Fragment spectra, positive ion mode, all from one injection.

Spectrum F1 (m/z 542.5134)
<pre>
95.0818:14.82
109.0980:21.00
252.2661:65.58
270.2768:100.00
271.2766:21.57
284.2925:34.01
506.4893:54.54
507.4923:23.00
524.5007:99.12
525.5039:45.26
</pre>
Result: C33H68NO4+; most likely C33H67NO4 as [M+H]+. No structure assigned. Likely class: Sphingolipids. Confidence 0.94. Eluted at 590 s.
Assigned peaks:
  524.5007 = C33H66NO3+ (H2O lost)
  506.4893 = C33H64NO2+ (2 H2O lost)
  284.2925 = C18H38NO+
  270.2768 = C17H36NO+
  252.2661 = C17H34N+

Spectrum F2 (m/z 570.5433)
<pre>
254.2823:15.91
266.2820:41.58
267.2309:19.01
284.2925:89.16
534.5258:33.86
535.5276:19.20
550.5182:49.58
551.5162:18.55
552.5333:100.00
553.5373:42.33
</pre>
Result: C35H72NO4+; most likely C35H71NO4 as [M+H]+. No structure assigned. Likely class: Sphingolipids. Confidence 0.97. Eluted at 617 s.
Assigned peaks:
  552.5333 = C35H70NO3+ (H2O lost)
  534.5258 = C35H68NO2+ (2 H2O lost)
  284.2925 = C18H38NO+
  267.2309 = C17H31O2+
  266.2820 = C18H36N+
  254.2823 = C17H36N+

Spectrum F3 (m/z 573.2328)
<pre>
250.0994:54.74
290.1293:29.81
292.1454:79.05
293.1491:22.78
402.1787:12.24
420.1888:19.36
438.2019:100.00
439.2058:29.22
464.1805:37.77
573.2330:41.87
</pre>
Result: C33H34FN2O6+; most likely C33H33FN2O6 as [M+H]+. No structure assigned. Confidence 0.94. Eluted at 349 s.

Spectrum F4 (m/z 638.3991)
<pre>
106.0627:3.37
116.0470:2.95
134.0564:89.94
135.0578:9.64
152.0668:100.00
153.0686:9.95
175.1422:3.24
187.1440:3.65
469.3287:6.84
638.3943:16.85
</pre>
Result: Composition C38H56NO7+; not identified further. Likely class: Prenol lipids. Confidence 0.98. Eluted at 370 s.
Assigned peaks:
  469.3287 = C30H45O4+

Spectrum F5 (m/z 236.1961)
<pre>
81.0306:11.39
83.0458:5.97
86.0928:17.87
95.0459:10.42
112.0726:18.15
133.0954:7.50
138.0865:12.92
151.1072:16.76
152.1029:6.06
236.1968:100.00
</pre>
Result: C13H27NNaO+; most likely C13H27NO as [M+Na]+. No structure assigned. Likely class: Fatty Acyls. This ion alone may not settle the call. Confidence 0.90. Eluted at 388 s.
Assigned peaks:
  236.1968 = precursor
  112.0726 = C4H11NNaO+
  95.0459 = C4H8NaO+
  83.0458 = C3H8NaO+
  81.0306 = C3H6NaO+

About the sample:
Sample origin: Homo sapiens
Instrument: maXis
Preparation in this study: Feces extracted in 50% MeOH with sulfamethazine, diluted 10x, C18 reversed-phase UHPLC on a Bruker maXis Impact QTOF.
This injection: material: feces; method: C18 RP-UHPLC, Bruker maXis Impact; treatment: no buffer; clinical group: HIV infection with opioid and methamphetamine addiction; extract: 50% methanol
Data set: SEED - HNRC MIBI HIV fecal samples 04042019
